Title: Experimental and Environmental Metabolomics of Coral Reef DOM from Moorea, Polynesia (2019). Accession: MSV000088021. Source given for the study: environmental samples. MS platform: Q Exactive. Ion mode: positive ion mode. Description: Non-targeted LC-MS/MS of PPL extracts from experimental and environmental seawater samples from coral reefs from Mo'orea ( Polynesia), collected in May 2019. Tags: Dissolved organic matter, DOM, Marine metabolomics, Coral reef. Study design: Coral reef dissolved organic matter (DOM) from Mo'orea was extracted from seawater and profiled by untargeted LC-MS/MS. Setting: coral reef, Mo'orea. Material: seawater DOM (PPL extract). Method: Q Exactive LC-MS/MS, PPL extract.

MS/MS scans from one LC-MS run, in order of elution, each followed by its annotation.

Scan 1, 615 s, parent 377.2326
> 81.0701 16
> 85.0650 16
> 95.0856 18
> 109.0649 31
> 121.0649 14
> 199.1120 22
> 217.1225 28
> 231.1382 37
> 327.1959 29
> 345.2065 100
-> Composition C22H33O5+; not identified further.
Peak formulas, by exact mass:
81.0701 C6H9+
85.0650 C5H9O+
95.0856 C7H11+
109.0649 C7H9O+
121.0649 C8H9O+
199.1120 C14H15O+ (loss of C8H18O4)
217.1225 C14H17O2+ (loss of C8H16O3)
231.1382 C15H19O2+ (loss of C7H14O3)
327.1959 C21H27O3+ (loss of CH6O2)
345.2065 C21H29O4+ (loss of CH4O)

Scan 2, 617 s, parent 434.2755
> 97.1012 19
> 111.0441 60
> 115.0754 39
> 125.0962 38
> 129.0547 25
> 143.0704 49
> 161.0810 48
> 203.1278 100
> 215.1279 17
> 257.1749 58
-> Likely formula C21H36O8 ([M+NH4]+, ion C21H40NO8+). Likely class: Fatty Acyls.
Peak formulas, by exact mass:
97.1012 C7H13+
111.0441 C6H7O2+
115.0754 C6H11O2+
125.0962 C8H13O+
129.0547 C6H9O3+
143.0704 C7H11O3+
161.0810 C7H13O4+
203.1278 C10H19O4+
215.1279 C11H19O4+
257.1749 C14H25O4+ (loss of C7H15NO4)

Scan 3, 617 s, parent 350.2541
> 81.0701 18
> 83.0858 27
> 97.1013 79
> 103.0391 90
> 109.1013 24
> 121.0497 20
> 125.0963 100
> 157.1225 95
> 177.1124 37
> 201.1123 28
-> Likely formula C17H32O6 ([M+NH4]+, ion C17H36NO6+).
Peak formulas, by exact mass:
81.0701 C6H9+
83.0858 C6H11+
97.1013 C7H13+
103.0391 C4H7O3+
109.1013 C8H13+
121.0497 C4H9O4+
125.0963 C8H13O+
157.1225 C9H17O2+ (loss of C8H19NO4)
177.1124 C8H17O4+ (loss of C9H19NO2)

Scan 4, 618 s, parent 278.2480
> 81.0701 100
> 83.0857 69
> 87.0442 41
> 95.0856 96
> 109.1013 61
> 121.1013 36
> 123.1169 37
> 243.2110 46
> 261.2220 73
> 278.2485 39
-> Composition C18H32NO+; not identified further.
Peak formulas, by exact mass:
81.0701 C6H9+ (loss of C12H23NO)
83.0857 C6H11+ (loss of C12H21NO)
95.0856 C7H11+ (loss of C11H21NO)
109.1013 C8H13+ (loss of C10H19NO)
121.1013 C9H13+ (loss of C9H19NO)
123.1169 C9H15+ (loss of C9H17NO)
243.2110 C18H27+ (loss of H2O + NH3)
261.2220 C18H29O+ (loss of NH3)
278.2485 C18H32NO+ (precursor)

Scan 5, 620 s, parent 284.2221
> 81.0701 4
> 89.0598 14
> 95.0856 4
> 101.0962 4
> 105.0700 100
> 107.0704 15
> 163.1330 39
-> Likely formula C16H26O3 ([M+NH4]+, ion C16H30NO3+). Likely class: Benzene and substituted derivatives.
Peak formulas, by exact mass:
81.0701 C6H9+
95.0856 C7H11+ (loss of C9H19NO3)
101.0962 C6H13O+ (loss of C10H17NO2)
105.0700 C8H9+ (loss of C8H21NO3)
107.0704 C4H11O3+ (loss of C12H19N)
163.1330 C8H19O3+ (loss of C8H11N)
Candidates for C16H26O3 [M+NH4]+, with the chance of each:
19% CCCCOCCOCCOC(C)c1ccccc1 (in silico)
81% not listed

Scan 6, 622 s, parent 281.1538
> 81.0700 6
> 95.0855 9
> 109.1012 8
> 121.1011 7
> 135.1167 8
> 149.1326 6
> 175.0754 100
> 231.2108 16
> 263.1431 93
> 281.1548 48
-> Composition C19H21O2+; not identified further.
Peak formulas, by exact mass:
81.0700 C6H9+
95.0855 C7H11+ (loss of C12H10O2)
109.1012 C8H13+ (loss of C11H8O2)
121.1011 C9H13+ (loss of C10H8O2)
135.1167 C10H15+ (loss of C9H6O2)
149.1326 C11H17+ (loss of C8H4O2)
175.0754 C11H11O2+ (loss of C8H10)
263.1431 C19H19O+ (loss of H2O)
281.1548 C19H21O2+ (precursor)

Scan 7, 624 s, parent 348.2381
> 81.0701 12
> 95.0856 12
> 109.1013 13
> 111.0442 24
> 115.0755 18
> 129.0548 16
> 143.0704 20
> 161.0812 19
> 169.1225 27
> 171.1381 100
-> Likely formula C17H30O6 ([M+NH4]+, ion C17H34NO6+). Likely class: Fatty Acyls.
Peak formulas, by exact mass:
81.0701 C6H9+
95.0856 C7H11+
109.1013 C8H13+
111.0442 C6H7O2+
115.0755 C6H11O2+
129.0548 C6H9O3+
143.0704 C7H11O3+
161.0812 C7H13O4+ (loss of C10H21NO2)
169.1225 C10H17O2+ (loss of C7H17NO4)
171.1381 C10H19O2+ (loss of C7H15NO4)

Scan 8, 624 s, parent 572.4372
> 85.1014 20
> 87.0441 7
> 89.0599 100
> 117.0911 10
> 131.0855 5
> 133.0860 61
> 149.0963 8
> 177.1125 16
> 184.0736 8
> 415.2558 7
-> Likely formula C28H58O10 ([M+NH4]+, ion C28H62NO10+). Likely class: Organooxygen compounds.
Peak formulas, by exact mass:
85.1014 C6H13+
87.0441 C4H7O2+
89.0599 C4H9O2+
117.0911 C6H13O2+
131.0855 C10H11+
133.0860 C6H13O3+
149.0963 C10H13O+
177.1125 C8H17O4+
Candidates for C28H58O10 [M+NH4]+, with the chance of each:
46% CCCCCCCCCCOCCOCCOCCOCCOCCOCCOCCOCCOCCO
5% CC(C)CCCCCCCOCCOCCOCCOCCOCCOCCOCCOCCOCCO
49% not listed

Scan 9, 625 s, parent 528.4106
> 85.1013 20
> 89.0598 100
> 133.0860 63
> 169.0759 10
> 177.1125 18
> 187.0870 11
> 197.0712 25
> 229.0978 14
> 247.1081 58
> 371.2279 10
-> Likely formula C26H54O9 ([M+NH4]+, ion C26H58NO9+).
Peak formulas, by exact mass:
85.1013 C6H13+
89.0598 C4H9O2+
133.0860 C6H13O3+
177.1125 C8H17O4+
371.2279 C16H35O9+ (loss of C10H23N)
Candidates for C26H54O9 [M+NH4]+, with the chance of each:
46% CCCCCCCCCCOCCOCCOCCOCCOCCOCCOCCOCCO
5% CC(C)CCCCCCCOCCOCCOCCOCCOCCOCCOCCOCCO
49% not listed

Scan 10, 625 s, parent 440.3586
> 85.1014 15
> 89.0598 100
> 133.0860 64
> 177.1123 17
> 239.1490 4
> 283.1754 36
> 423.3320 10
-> Likely formula C22H46O7 ([M+NH4]+, ion C22H50NO7+).
Peak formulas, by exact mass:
85.1014 C6H13+
89.0598 C4H9O2+
133.0860 C6H13O3+
177.1123 C8H17O4+
239.1490 C10H23O6+
283.1754 C12H27O7+ (loss of C10H23N)
423.3320 C22H47O7+ (loss of NH3)
Candidates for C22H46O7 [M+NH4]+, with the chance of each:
45% CCCCCCCCCCOCCOCCOCCOCCOCCOCCO
6% CC(C)CCCCCCCOCCOCCOCCOCCOCCOCCO
49% not listed

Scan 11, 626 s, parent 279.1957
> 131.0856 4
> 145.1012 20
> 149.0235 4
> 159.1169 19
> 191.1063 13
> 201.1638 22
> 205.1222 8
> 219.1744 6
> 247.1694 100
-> Composition C17H27O3+; not identified further.
Peak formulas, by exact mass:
131.0856 C10H11+ (loss of C7H16O3)
145.1012 C11H13+ (loss of C6H14O3)
159.1169 C12H15+ (loss of C5H12O3)
191.1063 C12H15O2+ (loss of C5H12O)
201.1638 C15H21+ (loss of C2H6O3)
205.1222 C13H17O2+ (loss of C4H10O)
219.1744 C15H23O+ (loss of C2H4O2)
247.1694 C16H23O2+ (loss of CH4O)

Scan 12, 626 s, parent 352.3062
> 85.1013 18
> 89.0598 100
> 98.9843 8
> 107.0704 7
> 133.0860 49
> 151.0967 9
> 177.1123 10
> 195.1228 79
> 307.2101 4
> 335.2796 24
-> Likely formula C18H38O5 ([M+NH4]+, ion C18H42NO5+).
Peak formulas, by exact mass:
85.1013 C6H13+
107.0704 C4H11O3+
151.0967 C6H15O4+
195.1228 C8H19O5+ (loss of C10H23N)
335.2796 C18H39O5+ (loss of NH3)
Candidates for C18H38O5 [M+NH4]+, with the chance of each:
37% 2-[2-[2-(2-decoxyethoxy)ethoxy]ethoxy]ethanol, CCCCCCCCCCOCCOCCOCCOCCO
5% 2-[2-[2-[2-(8-methylnonoxy)ethoxy]ethoxy]ethoxy]ethanol, CC(C)CCCCCCCOCCOCCOCCOCCO
58% not listed

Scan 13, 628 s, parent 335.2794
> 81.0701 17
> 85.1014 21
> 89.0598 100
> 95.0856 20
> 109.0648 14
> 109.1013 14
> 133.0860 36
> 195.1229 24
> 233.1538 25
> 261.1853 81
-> Likely formula C18H38O5 ([M+H]+, ion C18H39O5+).
Peak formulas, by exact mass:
81.0701 C6H9+
85.1014 C6H13+
95.0856 C7H11+
109.0648 C7H9O+
109.1013 C8H13+
195.1229 C8H19O5+ (loss of C10H20)
Candidates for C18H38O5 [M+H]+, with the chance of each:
20% 2-[2-[2-(2-decoxyethoxy)ethoxy]ethoxy]ethanol, CCCCCCCCCCOCCOCCOCCOCCO
80% not listed

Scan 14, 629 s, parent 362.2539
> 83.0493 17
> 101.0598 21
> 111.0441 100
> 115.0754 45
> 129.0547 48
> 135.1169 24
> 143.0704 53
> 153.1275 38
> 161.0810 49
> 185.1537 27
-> Composition C18H36NO6+; not identified further.
Peak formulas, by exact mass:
83.0493 C5H7O+
101.0598 C5H9O2+
111.0441 C6H7O2+
115.0754 C6H11O2+
129.0547 C6H9O3+
135.1169 C10H15+
143.0704 C7H11O3+
153.1275 C10H17O+
161.0810 C7H13O4+
185.1537 C11H21O2+ (loss of C7H15NO4)

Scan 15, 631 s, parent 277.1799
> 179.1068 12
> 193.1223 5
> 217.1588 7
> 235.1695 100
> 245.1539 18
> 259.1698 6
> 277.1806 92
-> Composition C17H25O3+; not identified further.
Peak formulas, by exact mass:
179.1068 C11H15O2+ (loss of C6H10O)
193.1223 C12H17O2+ (loss of C5H8O)
217.1588 C15H21O+ (loss of C2H4O2)
235.1695 C15H23O2+ (loss of C2H2O)
245.1539 C16H21O2+ (loss of CH4O)
259.1698 C17H23O2+ (loss of H2O)
277.1806 C17H25O3+ (precursor)

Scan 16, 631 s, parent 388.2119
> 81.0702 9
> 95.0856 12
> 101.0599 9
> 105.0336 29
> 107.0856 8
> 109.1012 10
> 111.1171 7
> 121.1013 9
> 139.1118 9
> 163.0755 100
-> Composition C22H30NO5+; not identified further.
Peak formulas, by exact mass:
81.0702 C6H9+
95.0856 C7H11+
101.0599 C5H9O2+
105.0336 C7H5O+
107.0856 C8H11+
109.1012 C8H13+
111.1171 C8H15+
121.1013 C9H13+
139.1118 C9H15O+
163.0755 C10H11O2+

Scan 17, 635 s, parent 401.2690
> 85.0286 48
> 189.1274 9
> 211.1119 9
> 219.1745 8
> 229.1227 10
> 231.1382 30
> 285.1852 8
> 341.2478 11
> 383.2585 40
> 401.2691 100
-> Composition C25H37O4+; not identified further.
Peak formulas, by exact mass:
85.0286 C4H5O2+
189.1274 C13H17O+
211.1119 C15H15O+ (loss of C10H22O3)
219.1745 C15H23O+ (loss of C10H14O3)
229.1227 C15H17O2+ (loss of C10H20O2)
231.1382 C15H19O2+ (loss of C10H18O2)
285.1852 C19H25O2+ (loss of C6H12O2)
341.2478 C23H33O2+ (loss of C2H4O2)
383.2585 C25H35O3+ (loss of H2O)
401.2691 C25H37O4+ (precursor)

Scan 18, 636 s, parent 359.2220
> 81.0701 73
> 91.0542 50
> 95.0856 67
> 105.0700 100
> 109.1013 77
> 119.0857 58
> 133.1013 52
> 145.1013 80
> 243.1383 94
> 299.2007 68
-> Composition C22H31O4+; not identified further.
Peak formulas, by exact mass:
81.0701 C6H9+
91.0542 C7H7+
95.0856 C7H11+
105.0700 C8H9+
109.1013 C8H13+
119.0857 C9H11+
133.1013 C10H13+
145.1013 C11H13+
243.1383 C16H19O2+ (loss of C6H12O2)
299.2007 C20H27O2+ (loss of C2H4O2)

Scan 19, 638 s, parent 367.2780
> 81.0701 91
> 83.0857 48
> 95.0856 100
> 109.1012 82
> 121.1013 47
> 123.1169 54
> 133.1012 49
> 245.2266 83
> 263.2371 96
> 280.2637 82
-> Best formula C21H38N2OS as [M+H]+; not identified further.
Peak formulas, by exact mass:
81.0701 C6H9+
83.0857 C6H11+
95.0856 C7H11+
109.1012 C8H13+
121.1013 C9H13+
123.1169 C9H15+
133.1012 C10H13+
245.2266 C18H29+ (loss of C3H10N2OS)
263.2371 C18H31O+ (loss of C3H8N2S)
280.2637 C18H34NO+ (loss of C3H5NS)

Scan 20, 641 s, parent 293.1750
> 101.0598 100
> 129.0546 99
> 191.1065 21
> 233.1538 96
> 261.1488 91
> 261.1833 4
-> Likely formula C17H24O4 ([M+H]+, ion C17H25O4+).
Peak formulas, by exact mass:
101.0598 C5H9O2+ (loss of C12H16O2)
129.0546 C6H9O3+ (loss of C11H16O)
191.1065 C12H15O2+ (loss of C5H10O2)
233.1538 C15H21O2+ (loss of C2H4O2)
261.1488 C16H21O3+ (loss of CH4O)
Candidates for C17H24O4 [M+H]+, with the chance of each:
11% COC(=O)CCCC(=O)c1cc(C(C)C)c(OC)cc1C
6% methyl 5-(4-ethoxy-2,3,6-trimethylphenyl)-5-oxopentanoate, CCOc1cc(C)c(C(=O)CCCC(=O)OC)c(C)c1C
83% not listed

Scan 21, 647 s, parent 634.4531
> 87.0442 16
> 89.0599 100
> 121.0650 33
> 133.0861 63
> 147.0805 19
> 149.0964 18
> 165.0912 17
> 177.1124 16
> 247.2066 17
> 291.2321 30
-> Tentative: Nonoxynol-9 (C33H60O10, [M+NH4]+), CCCCCCCCCc1ccc(OCCOCCOCCOCCOCCOCCOCCOCCOCCO)cc1, or a close isomer.
Peak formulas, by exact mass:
87.0442 C4H7O2+
89.0599 C4H9O2+
121.0650 C8H9O+
133.0861 C6H13O3+
147.0805 C10H11O+
149.0964 C10H13O+
165.0912 C10H13O2+
177.1124 C8H17O4+
247.2066 C17H27O+
291.2321 C19H31O2+

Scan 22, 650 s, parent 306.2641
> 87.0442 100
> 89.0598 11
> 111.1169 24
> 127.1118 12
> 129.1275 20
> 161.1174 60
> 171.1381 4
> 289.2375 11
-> Likely formula C16H32O4 ([M+NH4]+, ion C16H36NO4+).
Peak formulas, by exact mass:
87.0442 C4H7O2+
111.1169 C8H15+ (loss of C8H21NO4)
127.1118 C8H15O+ (loss of C8H21NO3)
129.1275 C8H17O+ (loss of C8H19NO3)
161.1174 C8H17O3+ (loss of C8H19NO)
289.2375 C16H33O4+ (loss of NH3)

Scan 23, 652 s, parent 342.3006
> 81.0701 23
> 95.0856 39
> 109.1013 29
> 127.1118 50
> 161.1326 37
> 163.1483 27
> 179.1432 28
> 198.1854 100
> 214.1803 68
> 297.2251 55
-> Composition C20H40NO3+; not identified further.
Peak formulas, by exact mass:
81.0701 C6H9+
95.0856 C7H11+
109.1013 C8H13+
127.1118 C8H15O+
161.1326 C12H17+ (loss of C8H23NO3)
163.1483 C12H19+ (loss of C8H21NO3)
179.1432 C12H19O+ (loss of C8H21NO2)
198.1854 C12H24NO+ (loss of C8H16O2)
214.1803 C12H24NO2+ (loss of C8H16O)

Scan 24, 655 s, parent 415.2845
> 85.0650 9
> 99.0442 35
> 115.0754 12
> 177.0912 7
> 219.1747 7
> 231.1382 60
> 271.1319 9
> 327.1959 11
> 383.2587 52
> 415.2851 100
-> Composition C26H39O4+; not identified further.
Peak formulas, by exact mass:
85.0650 C5H9O+
99.0442 C5H7O2+
115.0754 C6H11O2+
177.0912 C11H13O2+
219.1747 C15H23O+ (loss of C11H16O3)
231.1382 C15H19O2+ (loss of C11H20O2)
327.1959 C21H27O3+ (loss of C5H12O)
383.2587 C25H35O3+ (loss of CH4O)
415.2851 C26H39O4+ (precursor)

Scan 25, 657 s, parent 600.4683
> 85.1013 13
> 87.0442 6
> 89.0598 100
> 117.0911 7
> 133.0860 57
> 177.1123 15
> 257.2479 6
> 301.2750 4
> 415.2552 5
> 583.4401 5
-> Likely formula C30H62O10 ([M+NH4]+, ion C30H66NO10+).
Peak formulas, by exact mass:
85.1013 C6H13+
87.0442 C4H7O2+
89.0598 C4H9O2+
117.0911 C6H13O2+
133.0860 C6H13O3+
177.1123 C8H17O4+
257.2479 C16H33O2+
415.2552 C18H39O10+ (loss of C12H27N)
Candidates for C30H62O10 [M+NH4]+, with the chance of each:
51% CCCCCCCCCCOCC(C)OCC(C)OCCOCCOCCOCCOCCOCCOCCO
3% Polidocanol, CCCCCCCCCCCCOCCOCCOCCOCCOCCOCCOCCOCCOCCO
46% not listed

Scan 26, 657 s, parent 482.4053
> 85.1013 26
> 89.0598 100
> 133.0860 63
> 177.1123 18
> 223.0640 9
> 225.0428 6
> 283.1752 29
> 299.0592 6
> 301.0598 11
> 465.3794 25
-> Likely formula C25H52O7 ([M+NH4]+, ion C25H56NO7+).
Peak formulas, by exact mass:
85.1013 C6H13+
283.1752 C12H27O7+ (loss of C13H29N)
465.3794 C25H53O7+ (loss of NH3)
Candidates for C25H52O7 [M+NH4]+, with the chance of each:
30% CCCCCCCCCCCCCOCCOCCOCCOCCOCCOCCO
9% CC(C)CCCCCCCCCCOCCOCCOCCOCCOCCOCCO
61% not listed

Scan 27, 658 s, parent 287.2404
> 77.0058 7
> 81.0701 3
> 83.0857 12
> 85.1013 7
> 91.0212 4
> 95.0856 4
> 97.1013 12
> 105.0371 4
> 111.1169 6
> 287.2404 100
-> Likely formula C17H34OS ([M+H]+, ion C17H35OS+).
Peak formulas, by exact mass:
77.0058 C2H5OS+
81.0701 C6H9+
83.0857 C6H11+
85.1013 C6H13+
91.0212 C3H7OS+ (loss of C14H28)
95.0856 C7H11+ (loss of C10H24OS)
97.1013 C7H13+ (loss of C10H22OS)
105.0371 C4H9OS+ (loss of C13H26)
111.1169 C8H15+ (loss of C9H20OS)
287.2404 C17H35OS+ (precursor)

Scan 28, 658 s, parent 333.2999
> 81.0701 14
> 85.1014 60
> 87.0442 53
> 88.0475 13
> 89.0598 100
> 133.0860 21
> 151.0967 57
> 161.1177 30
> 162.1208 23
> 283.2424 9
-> Composition C19H41O4+; not identified further. Likely class: Organooxygen compounds. May be an in-source fragment.
Peak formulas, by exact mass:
81.0701 C6H9+
85.1014 C6H13+
87.0442 C4H7O2+
151.0967 C6H15O4+ (loss of C13H26)
161.1177 C8H17O3+ (loss of C11H24O)

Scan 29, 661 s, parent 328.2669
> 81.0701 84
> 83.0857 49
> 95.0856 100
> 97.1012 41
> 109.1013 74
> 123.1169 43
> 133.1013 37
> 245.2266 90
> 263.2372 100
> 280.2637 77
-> Tentative composition C19H38NOS+. Another ion of the same compound would help confirm this.
Peak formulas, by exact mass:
81.0701 C6H9+
83.0857 C6H11+
95.0856 C7H11+
97.1012 C7H13+
109.1013 C8H13+
123.1169 C9H15+
133.1013 C10H13+ (loss of C9H25NOS)
245.2266 C18H29+ (loss of CH9NOS)
263.2372 C18H31O+ (loss of CH7NS)
280.2637 C18H34NO+ (loss of CH4S)

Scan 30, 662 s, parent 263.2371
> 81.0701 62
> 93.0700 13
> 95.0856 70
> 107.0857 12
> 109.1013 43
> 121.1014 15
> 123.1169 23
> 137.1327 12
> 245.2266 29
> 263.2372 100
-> Composition C18H31O+; not identified further. Likely class: Fatty Acyls.
Peak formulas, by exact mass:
81.0701 C6H9+ (loss of C12H22O)
93.0700 C7H9+ (loss of C11H22O)
95.0856 C7H11+ (loss of C11H20O)
107.0857 C8H11+ (loss of C10H20O)
109.1013 C8H13+ (loss of C10H18O)
121.1014 C9H13+ (loss of C9H18O)
123.1169 C9H15+ (loss of C9H16O)
137.1327 C10H17+ (loss of C8H14O)
245.2266 C18H29+ (loss of H2O)
263.2372 C18H31O+ (precursor)
